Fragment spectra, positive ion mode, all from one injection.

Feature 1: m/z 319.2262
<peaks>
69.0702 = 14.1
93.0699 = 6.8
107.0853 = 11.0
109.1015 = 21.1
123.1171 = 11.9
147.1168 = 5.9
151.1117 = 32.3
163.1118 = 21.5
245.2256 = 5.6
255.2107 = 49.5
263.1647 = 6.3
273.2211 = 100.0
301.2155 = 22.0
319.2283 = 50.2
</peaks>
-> Likely formula C20H30O3 ([M+H]+, ion C20H31O3+). Likely class: Prenol lipids. It comes off at 5.1 min.
Peak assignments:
- m/z 319.2283 C20H31O3+ precursor
- m/z 301.2155 C20H29O2+ (H2O lost)
- m/z 273.2211 C19H29O+ (CH2O2 lost)
- m/z 263.1647 C16H23O3+ (C4H8 lost)
- m/z 255.2107 C19H27+ (CH2O2 + H2O lost)
- m/z 245.2256 C18H29+ (C2H2O3 lost)
- m/z 163.1118 C11H15O+
- m/z 151.1117 C10H15O+
- m/z 147.1168 C11H15+
- m/z 123.1171 C9H15+
- m/z 109.1015 C8H13+
- m/z 107.0853 C8H11+
- m/z 93.0699 C7H9+
- m/z 69.0702 C5H9+
Ranked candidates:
- 12% Isosteviol, CC12CCC3C(CCC4C(C)(C(=O)O)CCCC34C)(CC1=O)C2 as [M+H]+
- 9% Steviol, C=C1CC23CCC4C(C)(C(=O)O)CCCC4(C)C2CCC1(O)C3 as [M+H]+
- 7% C=C1CCC2C(C)(C(=O)O)CCCC2(C)C1CCC(=CCO)CO as [M+H-H2O]+
- 5% CC(C)C1=CC2(O)CCC3C(C)(C)CCCC34C(=O)OC24CC1 as [M+H]+
- 67% other

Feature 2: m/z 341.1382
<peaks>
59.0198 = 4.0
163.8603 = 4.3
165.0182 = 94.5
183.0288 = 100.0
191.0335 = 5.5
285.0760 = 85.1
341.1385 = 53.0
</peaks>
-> The ion is C20H21O5+. It comes off at 5.3 min.
Peak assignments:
- m/z 341.1385 C20H21O5+ precursor
- m/z 285.0760 C16H13O5+ (C4H8 lost)
- m/z 191.0335 C10H7O4+
- m/z 183.0288 C8H7O5+
- m/z 165.0182 C8H5O4+

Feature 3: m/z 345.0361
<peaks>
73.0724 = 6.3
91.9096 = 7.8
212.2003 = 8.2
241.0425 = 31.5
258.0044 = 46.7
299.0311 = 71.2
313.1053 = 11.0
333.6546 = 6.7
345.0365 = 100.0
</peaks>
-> Likely formula C16H12N2O3S2 ([M+H]+, ion C16H13N2O3S2+). It comes off at 5.0 min.
Peak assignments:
- m/z 345.0365 C16H13N2O3S2+ precursor
- m/z 299.0311 C15H11N2OS2+ (CH2O2 lost)
- m/z 258.0044 C13H8NOS2+ (C3H5NO2 lost)
- m/z 241.0425 C13H9N2OS+
Ranked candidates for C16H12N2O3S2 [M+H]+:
- 12% O=C(O)C1CSC(C2=NC3=CC(C=c4cc(O)ccc4=C3)S2)=N1
- 10% COc1ccc2c(ccc3nc(C4=NC(C(=O)O)CS4)sc32)c1 (in silico)
- 3% O=C(O)C1CSC(c2cc(O)c3c(c2)Sc2ccccc2N3)=N1 (in silico)
- 75% other

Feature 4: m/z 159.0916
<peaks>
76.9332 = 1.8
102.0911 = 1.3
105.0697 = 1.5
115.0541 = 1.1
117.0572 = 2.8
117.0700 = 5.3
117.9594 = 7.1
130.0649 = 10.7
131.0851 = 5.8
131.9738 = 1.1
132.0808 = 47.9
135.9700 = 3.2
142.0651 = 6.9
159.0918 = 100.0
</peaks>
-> The ion is C10H11N2+. It comes off at 5.6 min.
Peak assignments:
- m/z 159.0918 C10H11N2+ precursor
- m/z 142.0651 C10H8N+ (NH3 lost)
- m/z 132.0808 C9H10N+ (HCN lost)
- m/z 130.0649 C9H8N+ (CH3N lost)
- m/z 117.0700 C9H9+ (CH2N2 lost)

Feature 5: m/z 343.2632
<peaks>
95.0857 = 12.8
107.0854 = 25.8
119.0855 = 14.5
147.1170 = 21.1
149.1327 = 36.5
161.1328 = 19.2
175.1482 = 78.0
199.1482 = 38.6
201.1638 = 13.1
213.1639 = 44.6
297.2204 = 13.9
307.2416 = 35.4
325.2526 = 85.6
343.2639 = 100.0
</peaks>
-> The ion is C23H35O2+. It comes off at 4.2 min.
Peak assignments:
- m/z 343.2639 C23H35O2+ precursor
- m/z 325.2526 C23H33O+ (H2O lost)
- m/z 307.2416 C23H31+ (2 H2O lost)
- m/z 297.2204 C21H29O+ (C2H6O lost)
- m/z 213.1639 C16H21+
- m/z 201.1638 C15H21+
- m/z 199.1482 C15H19+
- m/z 175.1482 C13H19+
- m/z 161.1328 C12H17+
- m/z 149.1327 C11H17+
- m/z 147.1170 C11H15+
- m/z 119.0855 C9H11+
- m/z 107.0854 C8H11+
- m/z 95.0857 C7H11+
Ranked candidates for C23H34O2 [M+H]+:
- 23% CC12CCC(O)CC1CCC1C2CCC23CC4CC4C(=O)C2CCC13
- 7% CC12CCC(O)CC1=CCC1C2CCC2(C)C1CC1CCCC(=O)C12
- 4% C#CC1(O)CCC2(C)C(CCC3C2CCC2(C)C(C(C)=O)CCC32)C1
- 66% other

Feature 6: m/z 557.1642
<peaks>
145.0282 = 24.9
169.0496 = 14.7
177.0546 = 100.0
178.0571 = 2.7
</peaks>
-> The ion is C28H29O12+. Likely class: Cinnamic acids and derivatives. It comes off at 4.8 min.
Peak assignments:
- m/z 177.0546 C10H9O3+
- m/z 169.0496 C8H9O4+
- m/z 145.0282 C9H5O2+

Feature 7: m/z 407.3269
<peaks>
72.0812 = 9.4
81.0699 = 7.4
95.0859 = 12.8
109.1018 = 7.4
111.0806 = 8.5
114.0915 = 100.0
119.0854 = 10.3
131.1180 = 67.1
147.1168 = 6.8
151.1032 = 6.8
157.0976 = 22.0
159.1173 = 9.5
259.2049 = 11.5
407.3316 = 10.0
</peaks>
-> The ion is C24H43N2O3+. It comes off at 5.2 min.
Peak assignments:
- m/z 407.3316 C24H43N2O3+ precursor
- m/z 259.2049 C18H27O+
- m/z 159.1173 C12H15+
- m/z 157.0976 C7H13N2O2+
- m/z 147.1168 C11H15+
- m/z 131.1180 C6H15N2O+
- m/z 119.0854 C9H11+
- m/z 114.0915 C6H12NO+
- m/z 111.0806 C7H11O+
- m/z 109.1018 C8H13+
- m/z 95.0859 C7H11+
- m/z 81.0699 C6H9+
- m/z 72.0812 C4H10N+

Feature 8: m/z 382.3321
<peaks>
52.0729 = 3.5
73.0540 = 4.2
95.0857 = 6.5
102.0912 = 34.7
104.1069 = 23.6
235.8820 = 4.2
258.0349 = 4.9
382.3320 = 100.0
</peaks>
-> The ion is C23H44NO3+. It comes off at 5.5 min.
Peak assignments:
- m/z 382.3320 C23H44NO3+ precursor
- m/z 104.1069 C5H14NO+
- m/z 102.0912 C5H12NO+
- m/z 95.0857 C7H11+

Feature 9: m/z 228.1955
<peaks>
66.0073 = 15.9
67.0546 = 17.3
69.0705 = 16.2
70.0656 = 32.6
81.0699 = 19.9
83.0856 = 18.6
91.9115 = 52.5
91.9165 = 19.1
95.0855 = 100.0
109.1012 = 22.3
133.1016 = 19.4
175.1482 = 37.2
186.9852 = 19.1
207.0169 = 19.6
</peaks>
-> The ion is C13H26NO2+. It comes off at 4.7 min.
Peak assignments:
- m/z 175.1482 C13H19+ (2 H2O + NH3 lost)
- m/z 133.1016 C10H13+ (C3H13NO2 lost)
- m/z 109.1012 C8H13+
- m/z 95.0855 C7H11+
- m/z 83.0856 C6H11+
- m/z 81.0699 C6H9+
- m/z 70.0656 C4H8N+
- m/z 69.0705 C5H9+
- m/z 67.0546 C5H7+

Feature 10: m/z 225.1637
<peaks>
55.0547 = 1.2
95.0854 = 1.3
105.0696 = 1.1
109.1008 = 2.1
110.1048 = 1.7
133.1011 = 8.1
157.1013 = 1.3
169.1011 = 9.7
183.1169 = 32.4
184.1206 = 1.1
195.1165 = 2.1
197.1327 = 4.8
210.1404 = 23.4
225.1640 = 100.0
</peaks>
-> The ion is C17H21+. It comes off at 4.4 min.
Peak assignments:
- m/z 225.1640 C17H21+ precursor
- m/z 210.1404 C16H18+•
- m/z 197.1327 C15H17+ (C2H4 lost)
- m/z 195.1165 C15H15+ (C2H6 lost)
- m/z 183.1169 C14H15+ (C3H6 lost)
- m/z 169.1011 C13H13+ (C4H8 lost)
- m/z 133.1011 C10H13+ (C7H8 lost)
- m/z 109.1008 C8H13+

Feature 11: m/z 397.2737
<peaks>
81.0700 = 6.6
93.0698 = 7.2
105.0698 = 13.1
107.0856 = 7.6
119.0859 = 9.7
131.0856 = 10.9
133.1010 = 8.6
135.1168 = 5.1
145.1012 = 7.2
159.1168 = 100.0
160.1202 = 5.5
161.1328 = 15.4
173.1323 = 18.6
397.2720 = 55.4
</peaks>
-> Best ion formula, uncertain: C26H37O3+. It comes off at 4.8 min.
Peak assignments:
- m/z 397.2720 C26H37O3+ precursor
- m/z 173.1323 C13H17+
- m/z 161.1328 C12H17+
- m/z 159.1168 C12H15+
- m/z 145.1012 C11H13+
- m/z 135.1168 C10H15+
- m/z 133.1010 C10H13+
- m/z 131.0856 C10H11+
- m/z 119.0859 C9H11+
- m/z 107.0856 C8H11+
- m/z 105.0698 C8H9+
- m/z 93.0698 C7H9+
- m/z 81.0700 C6H9+

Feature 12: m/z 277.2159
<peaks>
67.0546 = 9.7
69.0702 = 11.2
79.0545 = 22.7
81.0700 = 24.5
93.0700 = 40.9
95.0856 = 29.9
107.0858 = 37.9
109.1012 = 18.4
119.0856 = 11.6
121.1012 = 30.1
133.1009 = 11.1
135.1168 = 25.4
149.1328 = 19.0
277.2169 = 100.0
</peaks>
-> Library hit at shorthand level: FA 18:3;O | C18H30O3 | [M+H-H2O]+. Compound class: fatty acid. It comes off at 4.1 min.
Peak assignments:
- m/z 277.2169 C18H29O2+ precursor
- m/z 149.1328 C11H17+
- m/z 135.1168 C10H15+
- m/z 133.1009 C10H13+
- m/z 121.1012 C9H13+
- m/z 119.0856 C9H11+
- m/z 109.1012 C8H13+
- m/z 107.0858 C8H11+
- m/z 95.0856 C7H11+
- m/z 93.0700 C7H9+
- m/z 81.0700 C6H9+
- m/z 79.0545 C6H7+
- m/z 69.0702 C5H9+
- m/z 67.0546 C5H7+

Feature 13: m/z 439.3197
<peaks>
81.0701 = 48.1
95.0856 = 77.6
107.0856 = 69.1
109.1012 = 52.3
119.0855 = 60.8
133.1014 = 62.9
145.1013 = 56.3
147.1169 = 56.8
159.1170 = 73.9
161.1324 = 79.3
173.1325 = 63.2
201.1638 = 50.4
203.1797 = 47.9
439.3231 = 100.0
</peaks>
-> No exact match. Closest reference: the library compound, CC(=CCCC(C)C1CCC2(C)C3=CCC4C(C)(C)C(=O)CCC4(C)C3CCC12C)C(=O)O ([M+H]+ 455.3520), shifted by -16.0313 (-CH4). So [M+H]+ of C29H42O3. The scaffold is a hypothesis. It comes off at 4.7 min.
Peak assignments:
- m/z 439.3231 C29H43O3+ precursor
- m/z 203.1797 C15H23+
- m/z 201.1638 C15H21+
- m/z 173.1325 C13H17+
- m/z 161.1324 C12H17+
- m/z 159.1170 C12H15+
- m/z 147.1169 C11H15+
- m/z 145.1013 C11H13+
- m/z 133.1014 C10H13+
- m/z 119.0855 C9H11+
- m/z 109.1012 C8H13+
- m/z 107.0856 C8H11+
- m/z 95.0856 C7H11+
- m/z 81.0701 C6H9+

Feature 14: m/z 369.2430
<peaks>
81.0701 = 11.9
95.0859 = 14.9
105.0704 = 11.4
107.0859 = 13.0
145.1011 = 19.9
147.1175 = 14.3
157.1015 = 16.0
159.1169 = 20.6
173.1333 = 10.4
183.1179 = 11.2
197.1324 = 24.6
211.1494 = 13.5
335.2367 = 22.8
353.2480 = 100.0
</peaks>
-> Level 3: related to the [M+H-H2O]+ ion of a known compound, CC(C=CC(=O)O)C1CCC2C3C(=O)CC4CC(O)CCC4(C)C3CCC12C, with -H2 (-2.0157 Da). That gives C24H33O3+. The scaffold is a hypothesis. It comes off at 4.8 min.
Peak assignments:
- m/z 197.1324 C15H17+
- m/z 173.1333 C13H17+
- m/z 159.1169 C12H15+
- m/z 157.1015 C12H13+
- m/z 147.1175 C11H15+
- m/z 145.1011 C11H13+
- m/z 107.0859 C8H11+
- m/z 105.0704 C8H9+

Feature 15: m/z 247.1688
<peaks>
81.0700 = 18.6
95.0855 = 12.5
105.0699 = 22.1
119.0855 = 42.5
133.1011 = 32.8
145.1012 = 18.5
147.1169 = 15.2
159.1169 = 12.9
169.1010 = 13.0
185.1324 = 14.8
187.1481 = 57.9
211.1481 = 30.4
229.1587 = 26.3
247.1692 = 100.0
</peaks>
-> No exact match. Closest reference: 7-methylidene-10-oxo-4-propan-2-ylundec-5-enoic acid, C=C(C=CC(CCC(=O)O)C(C)C)CCC(C)=O ([M+H-H2O]+ 235.1693), shifted by +12.0000 (+C). Ion formula C16H23O2+. Treat the relationship as a lead only. It comes off at 5.7 min.
Peak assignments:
- m/z 247.1692 C16H23O2+ precursor
- m/z 229.1587 C16H21O+ (H2O lost)
- m/z 211.1481 C16H19+ (2 H2O lost)
- m/z 187.1481 C14H19+ (C2H4O2 lost)
- m/z 185.1324 C14H17+ (C2H6O2 lost)
- m/z 169.1010 C13H13+ (C3H10O2 lost)
- m/z 159.1169 C12H15+ (C4H8O2 lost)
- m/z 147.1169 C11H15+
- m/z 145.1012 C11H13+
- m/z 133.1011 C10H13+
- m/z 119.0855 C9H11+
- m/z 105.0699 C8H9+
- m/z 95.0855 C7H11+
- m/z 81.0700 C6H9+

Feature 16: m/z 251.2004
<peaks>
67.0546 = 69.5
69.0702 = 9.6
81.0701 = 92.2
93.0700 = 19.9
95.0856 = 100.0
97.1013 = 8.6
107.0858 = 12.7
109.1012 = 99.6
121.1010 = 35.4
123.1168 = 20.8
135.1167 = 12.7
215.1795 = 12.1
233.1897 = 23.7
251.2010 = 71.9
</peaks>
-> The ion is C16H27O2+. It comes off at 5.5 min.
Peak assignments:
- m/z 251.2010 C16H27O2+ precursor
- m/z 233.1897 C16H25O+ (H2O lost)
- m/z 215.1795 C16H23+ (2 H2O lost)
- m/z 135.1167 C10H15+
- m/z 123.1168 C9H15+
- m/z 121.1010 C9H13+
- m/z 109.1012 C8H13+
- m/z 107.0858 C8H11+
- m/z 97.1013 C7H13+
- m/z 95.0856 C7H11+
- m/z 93.0700 C7H9+
- m/z 81.0701 C6H9+
- m/z 69.0702 C5H9+
- m/z 67.0546 C5H7+

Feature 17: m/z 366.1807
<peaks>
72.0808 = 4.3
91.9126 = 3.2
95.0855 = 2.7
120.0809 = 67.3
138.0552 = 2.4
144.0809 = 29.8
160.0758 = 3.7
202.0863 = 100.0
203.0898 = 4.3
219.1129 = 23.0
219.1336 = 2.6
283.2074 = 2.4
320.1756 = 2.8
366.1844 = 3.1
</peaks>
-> The ion is C21H24N3O3+. Likely class: Carboxylic acids and derivatives. It comes off at 4.8 min.
Peak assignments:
- m/z 366.1844 C21H24N3O3+ precursor
- m/z 219.1129 C12H15N2O2+
- m/z 202.0863 C12H12NO2+
- m/z 144.0809 C10H10N+
- m/z 120.0809 C8H10N+
- m/z 72.0808 C4H10N+

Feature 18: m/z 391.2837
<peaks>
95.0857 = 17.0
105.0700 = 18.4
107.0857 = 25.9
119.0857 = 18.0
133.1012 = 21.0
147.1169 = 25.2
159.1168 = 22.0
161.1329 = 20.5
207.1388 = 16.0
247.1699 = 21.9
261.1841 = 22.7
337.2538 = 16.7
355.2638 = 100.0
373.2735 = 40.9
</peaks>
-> The ion is C24H39O4+. Likely class: Steroids and steroid derivatives. It comes off at 4.4 min.
Peak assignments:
- m/z 373.2735 C24H37O3+ (H2O lost)
- m/z 355.2638 C24H35O2+ (2 H2O lost)
- m/z 337.2538 C24H33O+ (3 H2O lost)
- m/z 261.1841 C17H25O2+
- m/z 247.1699 C16H23O2+
- m/z 207.1388 C13H19O2+
- m/z 161.1329 C12H17+
- m/z 159.1168 C12H15+
- m/z 147.1169 C11H15+
- m/z 133.1012 C10H13+
- m/z 119.0857 C9H11+
- m/z 107.0857 C8H11+
- m/z 105.0700 C8H9+
- m/z 95.0857 C7H11+

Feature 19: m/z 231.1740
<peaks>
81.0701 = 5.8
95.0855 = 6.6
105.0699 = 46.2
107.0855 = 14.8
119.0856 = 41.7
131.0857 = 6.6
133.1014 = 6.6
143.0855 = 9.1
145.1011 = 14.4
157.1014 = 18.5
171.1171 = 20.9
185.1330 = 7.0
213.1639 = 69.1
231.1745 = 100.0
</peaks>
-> The ion is C16H23O+. It comes off at 4.4 min.
Peak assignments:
- m/z 231.1745 C16H23O+ precursor
- m/z 213.1639 C16H21+ (H2O lost)
- m/z 185.1330 C14H17+ (C2H6O lost)
- m/z 171.1171 C13H15+ (C3H8O lost)
- m/z 157.1014 C12H13+ (C4H10O lost)
- m/z 145.1011 C11H13+ (C5H10O lost)
- m/z 143.0855 C11H11+ (C5H12O lost)
- m/z 133.1014 C10H13+ (C6H10O lost)
- m/z 131.0857 C10H11+
- m/z 119.0856 C9H11+
- m/z 107.0855 C8H11+
- m/z 105.0699 C8H9+
- m/z 95.0855 C7H11+
- m/z 81.0701 C6H9+

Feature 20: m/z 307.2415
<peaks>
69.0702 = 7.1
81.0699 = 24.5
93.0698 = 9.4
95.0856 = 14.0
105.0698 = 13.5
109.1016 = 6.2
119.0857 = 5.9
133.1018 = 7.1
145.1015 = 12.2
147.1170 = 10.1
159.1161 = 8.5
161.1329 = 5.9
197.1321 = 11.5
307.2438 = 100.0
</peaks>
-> Best ion formula, uncertain: C23H31+. It comes off at 4.6 min.
Peak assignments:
- m/z 307.2438 C23H31+ precursor
- m/z 197.1321 C15H17+
- m/z 161.1329 C12H17+
- m/z 159.1161 C12H15+
- m/z 147.1170 C11H15+
- m/z 145.1015 C11H13+
- m/z 133.1018 C10H13+
- m/z 119.0857 C9H11+
- m/z 109.1016 C8H13+
- m/z 105.0698 C8H9+
- m/z 95.0856 C7H11+
- m/z 93.0698 C7H9+
- m/z 81.0699 C6H9+
- m/z 69.0702 C5H9+

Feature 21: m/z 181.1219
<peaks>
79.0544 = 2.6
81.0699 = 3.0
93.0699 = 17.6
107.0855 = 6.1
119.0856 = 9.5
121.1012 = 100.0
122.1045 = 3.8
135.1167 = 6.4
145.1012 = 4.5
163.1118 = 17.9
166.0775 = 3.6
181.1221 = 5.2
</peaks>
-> Likely formula C11H16O2 ([M+H]+, ion C11H17O2+). It comes off at 4.5 min.
Peak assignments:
- m/z 181.1221 C11H17O2+ precursor
- m/z 163.1118 C11H15O+ (H2O lost)
- m/z 145.1012 C11H13+ (2 H2O lost)
- m/z 135.1167 C10H15+ (CH2O2 lost)
- m/z 121.1012 C9H13+ (C2H4O2 lost)
- m/z 119.0856 C9H11+ (C2H6O2 lost)
- m/z 107.0855 C8H11+ (C3H6O2 lost)
- m/z 93.0699 C7H9+ (C4H8O2 lost)

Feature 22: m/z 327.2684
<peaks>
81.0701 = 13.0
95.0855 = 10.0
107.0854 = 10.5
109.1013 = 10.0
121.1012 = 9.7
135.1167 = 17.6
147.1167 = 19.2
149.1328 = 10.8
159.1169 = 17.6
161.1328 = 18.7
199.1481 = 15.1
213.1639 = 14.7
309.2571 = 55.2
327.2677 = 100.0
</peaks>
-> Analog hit: Lithocholic acid | CC(CCC(=O)O)C1CCC2C3CCC4CC(O)CCC4(C)C3CCC12C | [M+H-2H2O]+ | delta -14.0157 | -CH2. That gives C23H35O+. Treat the relationship as a lead only. It comes off at 4.5 min.
Peak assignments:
- m/z 327.2677 C23H35O+ precursor
- m/z 309.2571 C23H33+ (H2O lost)
- m/z 213.1639 C16H21+
- m/z 199.1481 C15H19+
- m/z 161.1328 C12H17+
- m/z 159.1169 C12H15+
- m/z 149.1328 C11H17+
- m/z 147.1167 C11H15+
- m/z 135.1167 C10H15+
- m/z 121.1012 C9H13+
- m/z 109.1013 C8H13+
- m/z 107.0854 C8H11+
- m/z 95.0855 C7H11+
- m/z 81.0701 C6H9+

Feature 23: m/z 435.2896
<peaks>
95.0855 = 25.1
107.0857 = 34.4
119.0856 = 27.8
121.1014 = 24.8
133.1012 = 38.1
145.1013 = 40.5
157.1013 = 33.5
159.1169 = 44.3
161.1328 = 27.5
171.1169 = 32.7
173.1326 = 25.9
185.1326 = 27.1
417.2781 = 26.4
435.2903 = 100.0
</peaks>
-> Level 4: C29H39O3+. It comes off at 4.2 min.
Peak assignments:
- m/z 435.2903 C29H39O3+ precursor
- m/z 417.2781 C29H37O2+ (H2O lost)
- m/z 185.1326 C14H17+
- m/z 173.1326 C13H17+
- m/z 171.1169 C13H15+
- m/z 161.1328 C12H17+
- m/z 159.1169 C12H15+
- m/z 157.1013 C12H13+
- m/z 145.1013 C11H13+
- m/z 133.1012 C10H13+
- m/z 121.1014 C9H13+
- m/z 119.0856 C9H11+
- m/z 107.0857 C8H11+
- m/z 95.0855 C7H11+

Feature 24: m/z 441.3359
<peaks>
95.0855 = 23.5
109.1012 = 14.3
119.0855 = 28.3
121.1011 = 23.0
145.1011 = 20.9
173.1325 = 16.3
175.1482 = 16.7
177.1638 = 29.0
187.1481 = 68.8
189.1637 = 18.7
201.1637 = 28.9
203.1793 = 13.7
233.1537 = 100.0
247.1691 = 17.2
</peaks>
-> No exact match. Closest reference: 3-Hydroxy-11-ursen-28,13-olide, CC1CCC23CCC4(C)C5(C)CCC6C(C)(C)C(O)CCC6(C)C5C=CC4(OC2=O)C3C1C ([M+H]+ 455.3520), shifted by -14.0157 (-CH2). Likely C29H44O3, observed as [M+H]+. The link is tentative. It comes off at 5.8 min.
Peak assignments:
- m/z 247.1691 C16H23O2+
- m/z 233.1537 C15H21O2+
- m/z 203.1793 C15H23+
- m/z 201.1637 C15H21+
- m/z 189.1637 C14H21+
- m/z 187.1481 C14H19+
- m/z 177.1638 C13H21+
- m/z 175.1482 C13H19+
- m/z 173.1325 C13H17+
- m/z 145.1011 C11H13+
- m/z 121.1011 C9H13+
- m/z 119.0855 C9H11+
- m/z 109.1012 C8H13+
- m/z 95.0855 C7H11+

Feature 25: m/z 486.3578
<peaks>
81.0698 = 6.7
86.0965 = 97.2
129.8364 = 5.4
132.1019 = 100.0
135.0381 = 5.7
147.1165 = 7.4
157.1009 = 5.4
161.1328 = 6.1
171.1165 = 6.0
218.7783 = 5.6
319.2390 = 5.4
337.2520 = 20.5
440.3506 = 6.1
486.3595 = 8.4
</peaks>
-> The ion is C30H48NO4+. Likely class: Steroids and steroid derivatives. It comes off at 4.8 min.
Peak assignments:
- m/z 486.3595 C30H48NO4+ precursor
- m/z 440.3506 C29H46NO2+ (CH2O2 lost)
- m/z 337.2520 C24H33O+
- m/z 171.1165 C13H15+
- m/z 161.1328 C12H17+
- m/z 157.1009 C12H13+
- m/z 147.1165 C11H15+
- m/z 132.1019 C6H14NO2+
- m/z 86.0965 C5H12N+
- m/z 81.0698 C6H9+

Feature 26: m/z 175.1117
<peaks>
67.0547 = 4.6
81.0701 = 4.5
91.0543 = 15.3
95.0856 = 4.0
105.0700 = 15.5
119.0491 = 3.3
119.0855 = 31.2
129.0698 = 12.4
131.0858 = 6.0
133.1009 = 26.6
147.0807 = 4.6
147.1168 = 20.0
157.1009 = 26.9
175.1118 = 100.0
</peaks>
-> The ion is C12H15O+. It comes off at 4.1 min.
Peak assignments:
- m/z 175.1118 C12H15O+ precursor
- m/z 157.1009 C12H13+ (H2O lost)
- m/z 147.1168 C11H15+ (CO lost)
- m/z 147.0807 C10H11O+ (C2H4 lost)
- m/z 133.1009 C10H13+ (C2H2O lost)
- m/z 131.0858 C10H11+ (C2H4O lost)
- m/z 129.0698 C10H9+ (C2H6O lost)
- m/z 119.0855 C9H11+ (C3H4O lost)
- m/z 119.0491 C8H7O+ (C4H8 lost)
- m/z 105.0700 C8H9+ (C4H6O lost)
- m/z 95.0856 C7H11+ (C5H4O lost)
- m/z 91.0543 C7H7+ (C5H8O lost)
- m/z 81.0701 C6H9+ (C6H6O lost)
- m/z 67.0547 C5H7+

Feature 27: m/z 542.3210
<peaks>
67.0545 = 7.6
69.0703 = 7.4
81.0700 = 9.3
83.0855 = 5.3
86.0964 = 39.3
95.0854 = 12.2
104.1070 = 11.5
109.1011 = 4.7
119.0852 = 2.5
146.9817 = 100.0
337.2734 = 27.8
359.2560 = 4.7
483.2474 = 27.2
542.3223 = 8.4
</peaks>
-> Likely formula C26H50NO7P ([M+Na]+, ion C26H50NNaO7P+). Likely class: Glycerophospholipids. It comes off at 5.9 min.
Peak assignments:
- m/z 542.3223 C26H50NNaO7P+ precursor
- m/z 483.2474 C23H41NaO7P+ (C3H9N lost)
- m/z 359.2560 C21H36NaO3+
- m/z 337.2734 C21H37O3+
- m/z 146.9817 C2H5NaO4P+
- m/z 109.1011 C8H13+
- m/z 104.1070 C5H14NO+
- m/z 95.0854 C7H11+
- m/z 86.0964 C5H12N+
- m/z 83.0855 C6H11+
- m/z 81.0700 C6H9+
- m/z 69.0703 C5H9+
- m/z 67.0545 C5H7+

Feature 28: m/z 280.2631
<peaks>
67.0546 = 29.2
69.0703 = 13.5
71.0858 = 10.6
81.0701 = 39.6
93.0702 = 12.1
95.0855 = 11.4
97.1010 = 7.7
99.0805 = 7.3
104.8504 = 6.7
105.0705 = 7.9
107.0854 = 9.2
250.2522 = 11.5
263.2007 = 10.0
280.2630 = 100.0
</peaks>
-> The ion is C18H34NO+. It comes off at 5.6 min.
Peak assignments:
- m/z 280.2630 C18H34NO+ precursor
- m/z 250.2522 C17H32N+ (CH2O lost)
- m/z 107.0854 C8H11+
- m/z 105.0705 C8H9+
- m/z 99.0805 C6H11O+
- m/z 97.1010 C7H13+
- m/z 95.0855 C7H11+
- m/z 93.0702 C7H9+
- m/z 81.0701 C6H9+
- m/z 71.0858 C5H11+
- m/z 69.0703 C5H9+
- m/z 67.0546 C5H7+

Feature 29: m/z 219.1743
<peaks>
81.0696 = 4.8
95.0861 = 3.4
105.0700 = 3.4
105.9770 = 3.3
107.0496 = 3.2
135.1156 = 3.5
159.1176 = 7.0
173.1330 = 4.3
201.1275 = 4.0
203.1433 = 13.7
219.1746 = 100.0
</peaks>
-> The ion is C15H23O+. It comes off at 4.1 min.
Peak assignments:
- m/z 219.1746 C15H23O+ precursor
- m/z 203.1433 C14H19O+ (CH4 lost)
- m/z 173.1330 C13H17+ (C2H6O lost)
- m/z 159.1176 C12H15+ (C3H8O lost)
- m/z 107.0496 C7H7O+
- m/z 105.0700 C8H9+
- m/z 95.0861 C7H11+
- m/z 81.0696 C6H9+
Ranked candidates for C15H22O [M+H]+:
- 12% 3,5-Di-tert-butylbenzaldehyde, CC(C)(C)c1cc(C=O)cc(C(C)(C)C)c1
- 3% 4-non-8-enylphenol, C=CCCCCCCCc1ccc(O)cc1
- 85% other

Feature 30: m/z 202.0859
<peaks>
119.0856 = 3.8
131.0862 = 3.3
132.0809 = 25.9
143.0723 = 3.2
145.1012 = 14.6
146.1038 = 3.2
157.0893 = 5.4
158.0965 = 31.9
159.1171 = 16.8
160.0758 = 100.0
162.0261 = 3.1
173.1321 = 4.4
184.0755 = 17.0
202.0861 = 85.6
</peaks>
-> The ion is C12H12NO2+. It comes off at 4.8 min.
Peak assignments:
- m/z 202.0861 C12H12NO2+ precursor
- m/z 184.0755 C12H10NO+ (H2O lost)
- m/z 160.0758 C10H10NO+ (C2H2O lost)
- m/z 158.0965 C11H12N+ (CO2 lost)
- m/z 132.0809 C9H10N+ (C3H2O2 lost)

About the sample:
Organism or sample type: Mus musculus
Mass spectrometer: Q Exactive
Run details: method: C18 reverse phase, positive mode, Q Exactive; social defeat: SD; strain: C57BL/6N; latitude and longitude as deposited: 40.10 N, 107.25 W; setting: chronic disruption of rhythms; treatment: heat-killed Mycobacterium vaccae immunization (vs vehicle); time: day 62; material: feces
Data set: ONR Primary - Stool
